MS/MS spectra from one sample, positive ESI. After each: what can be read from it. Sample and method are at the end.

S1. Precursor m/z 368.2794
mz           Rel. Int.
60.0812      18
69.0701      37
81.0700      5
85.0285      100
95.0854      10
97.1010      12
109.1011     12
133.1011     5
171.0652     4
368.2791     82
The ion is C21H38NO4+. Likely class: Fatty Acyls. Retention 5.0 min.
Annotated peaks: 60.0812 = C3H10N+ | 69.0701 = C5H9+ | 81.0700 = C6H9+ | 85.0285 = C4H5O2+ | 95.0854 = C7H11+ | 97.1010 = C7H13+ | 109.1011 = C8H13+ | 133.1011 = C10H13+ | 171.0652 = C8H11O4+ | 368.2791 = C21H38NO4+ (precursor)

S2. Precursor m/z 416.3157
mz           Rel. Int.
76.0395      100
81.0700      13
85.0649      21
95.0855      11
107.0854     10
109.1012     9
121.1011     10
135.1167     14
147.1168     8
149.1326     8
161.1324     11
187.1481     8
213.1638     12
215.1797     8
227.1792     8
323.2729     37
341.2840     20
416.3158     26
The ion is C26H42NO3+. Likely class: Steroids and steroid derivatives. Retention 5.0 min.
Annotated peaks: 76.0395 = C2H6NO2+ | 81.0700 = C6H9+ | 85.0649 = C5H9O+ | 95.0855 = C7H11+ | 107.0854 = C8H11+ | 109.1012 = C8H13+ | 121.1011 = C9H13+ | 135.1167 = C10H15+ | 147.1168 = C11H15+ | 149.1326 = C11H17+ | 161.1324 = C12H17+ | 187.1481 = C14H19+ | 213.1638 = C16H21+ | 215.1797 = C16H23+ | 227.1792 = C17H23+ | 323.2729 = C24H35+ loss of C2H7NO3 | 341.2840 = C24H37O+ loss of C2H5NO2 | 416.3158 = C26H42NO3+ (precursor)

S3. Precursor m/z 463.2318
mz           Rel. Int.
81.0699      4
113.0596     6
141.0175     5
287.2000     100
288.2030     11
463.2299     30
Best ion formula, uncertain: C25H35O8+. Retention 5.0 min.
Annotated peaks: 81.0699 = C6H9+ | 113.0596 = C6H9O2+ | 141.0175 = C6H5O4+ | 287.2000 = C19H27O2+ | 463.2299 = C25H35O8+ (precursor)

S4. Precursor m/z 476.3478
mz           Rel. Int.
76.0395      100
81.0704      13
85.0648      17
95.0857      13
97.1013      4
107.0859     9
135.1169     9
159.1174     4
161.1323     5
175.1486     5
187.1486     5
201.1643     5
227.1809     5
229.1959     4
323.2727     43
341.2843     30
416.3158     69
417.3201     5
Likely formula C27H45N3O4 ([M+H]+, ion C27H46N3O4+). Likely class: Steroids and steroid derivatives. Retention 5.1 min.
Annotated peaks: 76.0395 = C2H6NO2+ | 81.0704 = C6H9+ | 85.0648 = C5H9O+ | 95.0857 = C7H11+ | 97.1013 = C7H13+ | 107.0859 = C8H11+ | 135.1169 = C10H15+ | 159.1174 = C12H15+ | 161.1323 = C12H17+ | 175.1486 = C13H19+ | 187.1486 = C14H19+ | 201.1643 = C15H21+ | 229.1959 = C17H25+ | 323.2727 = C24H35+ | 341.2843 = C24H37O+ | 416.3158 = C26H42NO3+ loss of CH4N2O
Ranked candidates for C27H45N3O4 [M+H]+: CC(CCC(=O)NCC(=O)O)C1CCC2C3CCC4CC(NC(N)=O)CCC4(C)C3CCC12C (in silico): 15% | not listed: 85%

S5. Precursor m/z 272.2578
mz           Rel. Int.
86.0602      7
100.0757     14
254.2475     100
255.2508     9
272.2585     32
Likely formula C16H33NO2 ([M+H]+, ion C16H34NO2+). Retention 5.1 min.
Annotated peaks: 86.0602 = C4H8NO+ | 100.0757 = C5H10NO+ | 254.2475 = C16H32NO+ loss of H2O | 272.2585 = C16H34NO2+ (precursor)
Ranked candidates for C16H33NO2 [M+H]+: CCCCCCCCCCCCN1CCOC(O)C1 (in silico): 11% | not listed: 89%

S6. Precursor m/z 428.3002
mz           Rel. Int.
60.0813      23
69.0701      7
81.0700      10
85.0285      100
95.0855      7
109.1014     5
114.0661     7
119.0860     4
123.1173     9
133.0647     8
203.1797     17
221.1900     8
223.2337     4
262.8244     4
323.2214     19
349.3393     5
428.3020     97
acylcarnitine; CAR 16:2;O2; C23H41NO6; [M+H]+. Retention 5.1 min.
Annotated peaks: 60.0813 = C3H10N+ | 69.0701 = C5H9+ | 81.0700 = C6H9+ | 85.0285 = C4H5O2+ | 95.0855 = C7H11+ | 109.1014 = C8H13+ | 119.0860 = C9H11+ | 123.1173 = C9H15+ | 133.0647 = C9H9O+ | 203.1797 = C15H23+ | 221.1900 = C15H25O+ | 323.2214 = C19H31O4+ | 428.3020 = C23H42NO6+ (precursor)

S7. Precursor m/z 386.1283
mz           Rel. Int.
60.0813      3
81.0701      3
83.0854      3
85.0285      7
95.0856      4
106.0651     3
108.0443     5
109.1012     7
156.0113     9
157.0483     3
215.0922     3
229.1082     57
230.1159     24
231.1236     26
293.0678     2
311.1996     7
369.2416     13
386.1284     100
Likely formula C18H19N5O3S ([M+H]+, ion C18H20N5O3S+). Likely class: Benzene and substituted derivatives. Retention 5.1 min.
Annotated peaks: 60.0813 = C3H10N+ | 81.0701 = C6H9+ | 83.0854 = C6H11+ | 85.0285 = C4H5O2+ | 95.0856 = C7H11+ | 106.0651 = C7H8N+ | 108.0443 = C6H6NO+ | 109.1012 = C8H13+ | 156.0113 = C6H6NO2S+ | 215.0922 = C11H11N4O+ | 229.1082 = C12H13N4O+ | 230.1159 = C12H14N4O+• | 231.1236 = C12H15N4O+ | 293.0678 = C15H9N4O3+ loss of C3H11NS | 386.1284 = C18H20N5O3S+ (precursor)

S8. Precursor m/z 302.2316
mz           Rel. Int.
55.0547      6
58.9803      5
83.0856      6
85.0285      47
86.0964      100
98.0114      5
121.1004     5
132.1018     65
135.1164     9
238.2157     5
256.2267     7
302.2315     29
Likely formula C16H31NO4 ([M+H]+, ion C16H32NO4+). Likely class: Carboxylic acids and derivatives. Retention 5.2 min.
Annotated peaks: 55.0547 = C4H7+ | 83.0856 = C6H11+ | 85.0285 = C4H5O2+ | 86.0964 = C5H12N+ | 121.1004 = C9H13+ | 132.1018 = C6H14NO2+ | 135.1164 = C10H15+ | 238.2157 = C15H28NO+ loss of CH2O2 + H2O | 256.2267 = C15H30NO2+ loss of CH2O2 | 302.2315 = C16H32NO4+ (precursor)

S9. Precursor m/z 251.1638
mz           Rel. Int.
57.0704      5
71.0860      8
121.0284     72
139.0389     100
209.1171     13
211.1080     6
Likely formula C15H22O3 ([M+H]+, ion C15H23O3+). Likely class: Benzene and substituted derivatives. Retention 5.2 min.
Annotated peaks: 57.0704 = C4H9+ | 71.0860 = C5H11+ | 121.0284 = C7H5O2+ | 139.0389 = C7H7O3+ | 209.1171 = C12H17O3+ loss of C3H6
Ranked candidates for C15H22O3 [M+H]+: 2-Ethylhexyl salicylate, CCCCC(CC)COC(=O)c1ccccc1O: 17% | Octylparaben, CCCCCCCCOC(=O)c1ccc(O)cc1: 4% | propan-2-yl 4-pentoxybenzoate, CCCCCOc1ccc(C(=O)OC(C)C)cc1: 3% | not listed: 76%

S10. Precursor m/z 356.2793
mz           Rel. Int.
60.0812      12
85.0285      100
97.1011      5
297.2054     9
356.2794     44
Fragments are those of a acylcarnitine. Mass fits CAR 13:1, C20H37NO4, as [M+H]+. Retention 5.2 min.
Annotated peaks: 60.0812 = C3H10N+ | 85.0285 = C4H5O2+ | 97.1011 = C7H13+ | 297.2054 = C17H29O4+ loss of C3H9N | 356.2794 = C20H38NO4+ (precursor)

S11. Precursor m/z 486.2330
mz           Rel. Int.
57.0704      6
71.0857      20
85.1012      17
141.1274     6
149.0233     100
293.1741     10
Likely formula C23H32O10 ([M+NH4]+, ion C23H36NO10+). Likely class: Organooxygen compounds. Retention 5.3 min.
Annotated peaks: 57.0704 = C4H9+ | 71.0857 = C5H11+ | 85.1012 = C6H13+ | 141.1274 = C9H17O+ | 149.0233 = C8H5O3+ | 293.1741 = C17H25O4+

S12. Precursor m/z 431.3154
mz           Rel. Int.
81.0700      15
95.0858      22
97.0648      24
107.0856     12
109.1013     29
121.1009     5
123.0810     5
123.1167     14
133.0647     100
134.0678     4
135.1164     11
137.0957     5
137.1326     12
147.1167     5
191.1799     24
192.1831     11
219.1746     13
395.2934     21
The ion is C27H43O4+. Retention 5.3 min.
Annotated peaks: 81.0700 = C6H9+ | 95.0858 = C7H11+ | 97.0648 = C6H9O+ | 107.0856 = C8H11+ | 109.1013 = C8H13+ | 121.1009 = C9H13+ | 123.0810 = C8H11O+ | 123.1167 = C9H15+ | 133.0647 = C9H9O+ | 135.1164 = C10H15+ | 137.0957 = C9H13O+ | 137.1326 = C10H17+ | 147.1167 = C11H15+ | 191.1799 = C14H23+ | 219.1746 = C15H23O+ | 395.2934 = C27H39O2+ loss of 2 H2O

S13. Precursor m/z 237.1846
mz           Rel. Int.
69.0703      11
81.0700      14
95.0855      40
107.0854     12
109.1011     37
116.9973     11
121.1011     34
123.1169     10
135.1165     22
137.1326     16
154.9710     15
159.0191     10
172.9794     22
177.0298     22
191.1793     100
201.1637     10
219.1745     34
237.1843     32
Likely formula C15H24O2 ([M+H]+, ion C15H25O2+). Retention 5.4 min.
Annotated peaks: 69.0703 = C5H9+ | 81.0700 = C6H9+ | 95.0855 = C7H11+ | 107.0854 = C8H11+ | 109.1011 = C8H13+ | 121.1011 = C9H13+ | 123.1169 = C9H15+ | 135.1165 = C10H15+ | 137.1326 = C10H17+ | 191.1793 = C14H23+ loss of CH2O2 | 201.1637 = C15H21+ loss of 2 H2O | 219.1745 = C15H23O+ loss of H2O | 237.1843 = C15H25O2+ (precursor)
Ranked candidates for C15H24O2 [M+H]+: farnesoic acid, CC(C)=CCCC(C)=CCCC(C)=CC(=O)O: 26% | Sanghuanglin, C=C1CCCC(C)(C)C1CCC(C)=CC(=O)O: 6% | 3,5,6,10-tetramethylundeca-2,4,9-trienoic acid, CC(C)=CCCC(C)C(C)=CC(C)=CC(=O)O: 4% | not listed: 64%

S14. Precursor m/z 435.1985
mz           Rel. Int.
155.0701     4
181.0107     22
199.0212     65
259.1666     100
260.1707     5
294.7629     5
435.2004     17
Likely formula C21H32O8 ([M+Na]+, ion C21H32NaO8+). Retention 5.4 min.
Annotated peaks: 155.0701 = C8H11O3+ | 181.0107 = C6H6NaO5+ | 199.0212 = C6H8NaO6+ | 259.1666 = C15H24NaO2+ | 435.2004 = C21H32NaO8+ (precursor)

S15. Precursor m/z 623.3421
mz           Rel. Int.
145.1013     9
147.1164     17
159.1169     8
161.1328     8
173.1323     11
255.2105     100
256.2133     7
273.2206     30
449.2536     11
Likely formula C33H50O11 ([M+H]+, ion C33H51O11+). Likely class: Steroids and steroid derivatives. Retention 5.4 min.
Annotated peaks: 145.1013 = C11H13+ | 147.1164 = C11H15+ | 159.1169 = C12H15+ | 161.1328 = C12H17+ | 173.1323 = C13H17+ | 255.2105 = C19H27+ | 273.2206 = C19H29O+ | 449.2536 = C25H37O7+
Ranked candidates for C33H50O11 [M+H]+: CC1C2C(CC3C4CCC5CC(OC6OC(C(=O)O)C(O)C(O)C6O)CCC5(C)C4CCC32C)OC12CCC(C(=O)O)CO2 (in silico): 14% | not listed: 86%

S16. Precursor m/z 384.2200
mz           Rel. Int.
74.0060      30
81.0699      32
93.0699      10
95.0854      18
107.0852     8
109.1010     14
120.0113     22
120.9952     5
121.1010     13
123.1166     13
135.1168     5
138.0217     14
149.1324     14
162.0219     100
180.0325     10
Likely formula C20H33NO4S ([M+H]+, ion C20H34NO4S+). Retention 5.4 min.
Annotated peaks: 74.0060 = C2H4NS+ | 81.0699 = C6H9+ | 93.0699 = C7H9+ | 95.0854 = C7H11+ | 107.0852 = C8H11+ | 109.1010 = C8H13+ | 120.0113 = C3H6NO2S+ | 120.9952 = C3H5O3S+ | 121.1010 = C9H13+ | 123.1166 = C9H15+ | 135.1168 = C10H15+ | 138.0217 = C3H8NO3S+ | 149.1324 = C11H17+ | 162.0219 = C5H8NO3S+ | 180.0325 = C5H10NO4S+

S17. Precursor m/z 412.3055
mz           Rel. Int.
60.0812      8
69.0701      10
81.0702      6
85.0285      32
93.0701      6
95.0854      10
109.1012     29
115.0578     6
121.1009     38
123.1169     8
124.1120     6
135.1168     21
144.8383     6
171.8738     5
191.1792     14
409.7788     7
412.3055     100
[M+H]+ of CAR 16:2;O, C23H41NO5 (rule-based lipid annotation). Only the carbons, unsaturation and extra oxygens of the chain are known. Retention 5.4 min.
Annotated peaks: 60.0812 = C3H10N+ | 69.0701 = C5H9+ | 81.0702 = C6H9+ | 85.0285 = C4H5O2+ | 93.0701 = C7H9+ | 95.0854 = C7H11+ | 109.1012 = C8H13+ | 121.1009 = C9H13+ | 123.1169 = C9H15+ | 124.1120 = C8H14N+ | 135.1168 = C10H15+ | 191.1792 = C14H23+ | 412.3055 = C23H42NO5+ (precursor)

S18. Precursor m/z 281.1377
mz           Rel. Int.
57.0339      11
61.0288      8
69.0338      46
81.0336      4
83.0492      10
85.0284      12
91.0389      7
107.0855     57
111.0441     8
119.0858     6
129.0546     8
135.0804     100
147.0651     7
The ion is C15H21O5+. Retention 5.5 min.
Annotated peaks: 57.0339 = C3H5O+ | 61.0288 = C2H5O2+ | 69.0338 = C4H5O+ | 81.0336 = C5H5O+ | 83.0492 = C5H7O+ | 85.0284 = C4H5O2+ | 91.0389 = C3H7O3+ | 107.0855 = C8H11+ | 111.0441 = C6H7O2+ | 119.0858 = C9H11+ | 129.0546 = C6H9O3+ | 135.0804 = C9H11O+ | 147.0651 = C6H11O4+
Ranked candidates for C15H22O6 [M+H-H2O]+: Cc1ccc(C2OC(CO)C(O)C(C(O)CO)O2)cc1C: 27% | Cc1ccc(C2OCC(O)C(C(O)C(O)CO)O2)cc1C: 9% | Cc1ccc(C2OCC(O)C(C(O)C(O)CO)O2)c(C)c1: 7% | not listed: 57%

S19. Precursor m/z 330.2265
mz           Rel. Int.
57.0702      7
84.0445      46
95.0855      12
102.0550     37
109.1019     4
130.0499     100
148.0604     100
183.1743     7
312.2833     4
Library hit: glutamate dodecanoic acid; C17H31NO5; [M+H]+; C(CCCCCCCC)CCC(=O)NC(CCC(=O)O)C(=O)O. Chain, branch and double-bond positions are not determined. Retention 5.5 min.
Annotated peaks: 57.0702 = C4H9+ | 84.0445 = C4H6NO+ | 95.0855 = C7H11+ | 102.0550 = C4H8NO2+ | 109.1019 = C8H13+ | 130.0499 = C5H8NO3+ | 148.0604 = C5H10NO4+ | 183.1743 = C12H23O+

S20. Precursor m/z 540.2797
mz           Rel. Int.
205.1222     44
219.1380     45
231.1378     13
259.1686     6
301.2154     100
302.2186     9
Likely formula C27H38O10 ([M+NH4]+, ion C27H42NO10+). Likely class: Prenol lipids. Retention 5.5 min.
Annotated peaks: 205.1222 = C13H17O2+ | 219.1380 = C14H19O2+ | 231.1378 = C15H19O2+ | 259.1686 = C17H23O2+ | 301.2154 = C20H29O2+

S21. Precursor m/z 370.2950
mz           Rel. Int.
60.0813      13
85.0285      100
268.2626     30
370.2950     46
acylcarnitine; CAR 14:1; C21H39NO4; [M+H]+. Retention 5.6 min.
Annotated peaks: 60.0813 = C3H10N+ | 85.0285 = C4H5O2+ | 268.2626 = C17H34NO+ | 370.2950 = C21H40NO4+ (precursor)

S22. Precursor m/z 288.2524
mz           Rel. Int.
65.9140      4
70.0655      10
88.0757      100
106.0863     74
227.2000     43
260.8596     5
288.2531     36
[M+H]+ of C16H33NO3: Lauryl diethanolamide, CCCCCCCCCCCC(=O)N(CCO)CCO, or an isomer much like it. Likely class: Fatty Acyls. Retention 5.6 min.
Annotated peaks: 70.0655 = C4H8N+ | 88.0757 = C4H10NO+ | 106.0863 = C4H12NO2+ | 227.2000 = C14H27O2+ loss of C2H7NO | 288.2531 = C16H34NO3+ (precursor)
Ranked candidates for C16H33NO3 [M+H]+: Lauryl diethanolamide, CCCCCCCCCCCC(=O)N(CCO)CCO: 11% | not listed: 89%

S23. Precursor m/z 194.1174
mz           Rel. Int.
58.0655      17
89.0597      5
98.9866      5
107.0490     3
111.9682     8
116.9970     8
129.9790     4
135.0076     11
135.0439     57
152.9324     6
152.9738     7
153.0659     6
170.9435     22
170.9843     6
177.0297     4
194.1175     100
The ion is C11H16NO2+. Retention 5.6 min.
Annotated peaks: 58.0655 = C3H8N+ | 107.0490 = C7H7O+ loss of C4H9NO | 135.0439 = C8H7O2+ loss of C3H9N | 194.1175 = C11H16NO2+ (precursor)

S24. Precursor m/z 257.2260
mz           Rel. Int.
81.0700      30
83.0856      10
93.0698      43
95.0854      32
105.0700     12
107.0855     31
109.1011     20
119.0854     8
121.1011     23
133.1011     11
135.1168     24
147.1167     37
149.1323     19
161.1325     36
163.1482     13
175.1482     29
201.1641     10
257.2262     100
The ion is C19H29+. Likely class: Steroids and steroid derivatives. Retention 5.8 min.
Annotated peaks: 81.0700 = C6H9+ | 83.0856 = C6H11+ | 93.0698 = C7H9+ | 95.0854 = C7H11+ | 105.0700 = C8H9+ | 107.0855 = C8H11+ | 109.1011 = C8H13+ | 119.0854 = C9H11+ | 121.1011 = C9H13+ | 133.1011 = C10H13+ | 135.1168 = C10H15+ | 147.1167 = C11H15+ | 149.1323 = C11H17+ | 161.1325 = C12H17+ loss of C7H12 | 163.1482 = C12H19+ loss of C7H10 | 175.1482 = C13H19+ loss of C6H10 | 201.1641 = C15H21+ loss of C4H8 | 257.2262 = C19H29+ (precursor)
Ranked candidates: Androstane-3,17-diol, CC12CCC3C(CCC4CC(O)CCC43C)C1CCC2O as [M+H-2H2O]+: 8% | CC12CCCC1C1CC=C3CC(O)CCC3(C)C1CC2 as [M+H-H2O]+: 8% | CC12CCCC=C1CCC1C2CCC2(C)C(O)CCC12 as [M+H-H2O]+: 8% | not listed: 76%

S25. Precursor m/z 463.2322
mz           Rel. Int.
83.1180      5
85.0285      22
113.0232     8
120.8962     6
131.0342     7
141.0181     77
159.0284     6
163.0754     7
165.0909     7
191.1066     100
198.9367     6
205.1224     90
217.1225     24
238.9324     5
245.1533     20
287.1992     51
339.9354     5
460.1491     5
The ion is C25H35O8+. Retention 5.9 min.
Annotated peaks: 85.0285 = C4H5O2+ | 113.0232 = C5H5O3+ | 131.0342 = C5H7O4+ | 141.0181 = C6H5O4+ | 159.0284 = C6H7O5+ | 163.0754 = C10H11O2+ | 165.0909 = C10H13O2+ | 191.1066 = C12H15O2+ | 205.1224 = C13H17O2+ | 217.1225 = C14H17O2+ | 245.1533 = C16H21O2+ | 287.1992 = C19H27O2+

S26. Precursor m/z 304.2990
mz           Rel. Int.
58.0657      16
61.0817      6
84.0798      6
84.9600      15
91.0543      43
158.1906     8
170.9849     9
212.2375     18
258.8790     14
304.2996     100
[M]+ of C21H38N: Benzododecinium, CCCCCCCCCCCC[N+](C)(C)Cc1ccccc1, or an isomer much like it. Likely class: Benzene and substituted derivatives. Retention 6.0 min.
Annotated peaks: 58.0657 = C3H8N+ | 84.0798 = C5H10N+ | 91.0543 = C7H7+ | 158.1906 = C10H24N+ | 212.2375 = C14H30N+ loss of C7H8 | 304.2996 = C21H38N+ (precursor)
Ranked candidates for C21H38N [M]+: Benzododecinium, CCCCCCCCCCCC[N+](C)(C)Cc1ccccc1: 91% | not listed: 9%

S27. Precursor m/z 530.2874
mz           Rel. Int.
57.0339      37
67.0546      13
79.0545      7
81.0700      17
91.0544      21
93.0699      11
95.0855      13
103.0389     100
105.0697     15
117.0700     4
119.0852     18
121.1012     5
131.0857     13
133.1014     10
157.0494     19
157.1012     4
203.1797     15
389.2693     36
The ion is C26H45NO8P+. Likely class: Glycerophospholipids. Retention 6.2 min.
Annotated peaks: 57.0339 = C3H5O+ | 67.0546 = C5H7+ | 79.0545 = C6H7+ | 81.0700 = C6H9+ | 91.0544 = C7H7+ | 93.0699 = C7H9+ | 95.0855 = C7H11+ | 103.0389 = C4H7O3+ | 105.0697 = C8H9+ | 117.0700 = C9H9+ | 119.0852 = C9H11+ | 121.1012 = C9H13+ | 131.0857 = C10H11+ | 133.1014 = C10H13+ | 157.0494 = C7H9O4+ | 157.1012 = C12H13+ | 203.1797 = C15H23+ | 389.2693 = C24H37O4+

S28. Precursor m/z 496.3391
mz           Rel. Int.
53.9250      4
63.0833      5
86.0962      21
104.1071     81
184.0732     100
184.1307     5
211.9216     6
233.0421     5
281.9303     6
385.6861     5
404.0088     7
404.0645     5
Lipid: LPC 16:0 (C24H50NO7P, [M+H]+). Branching and the place of the chain on the backbone are not determined. Retention 6.3 min.
Annotated peaks: 86.0962 = C5H12N+ | 104.1071 = C5H14NO+ | 184.0732 = C5H15NO4P+

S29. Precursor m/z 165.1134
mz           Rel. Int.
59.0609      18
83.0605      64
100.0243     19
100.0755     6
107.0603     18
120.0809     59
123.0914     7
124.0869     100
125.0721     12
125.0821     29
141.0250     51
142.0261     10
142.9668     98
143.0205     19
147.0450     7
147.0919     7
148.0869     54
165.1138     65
The ion is C8H13N4+. Retention 6.3 min.
Annotated peaks: 59.0609 = C2H7N2+ | 83.0605 = C4H7N2+ loss of C4H6N2 | 107.0603 = C6H7N2+ loss of C2H6N2 | 123.0914 = C7H11N2+ loss of CH2N2 | 124.0869 = C6H10N3+ loss of C2H3N | 125.0821 = C5H9N4+ loss of C3H4 | 148.0869 = C8H10N3+ loss of NH3 | 165.1138 = C8H13N4+ (precursor)

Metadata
Species: Homo sapiens
Mass spectrometer: Q Exactive
Sample metadata: method: C18 RP-UHPLC, positive mode, Q Exactive; material: urine
Data set: IIN - Seed Urine Data
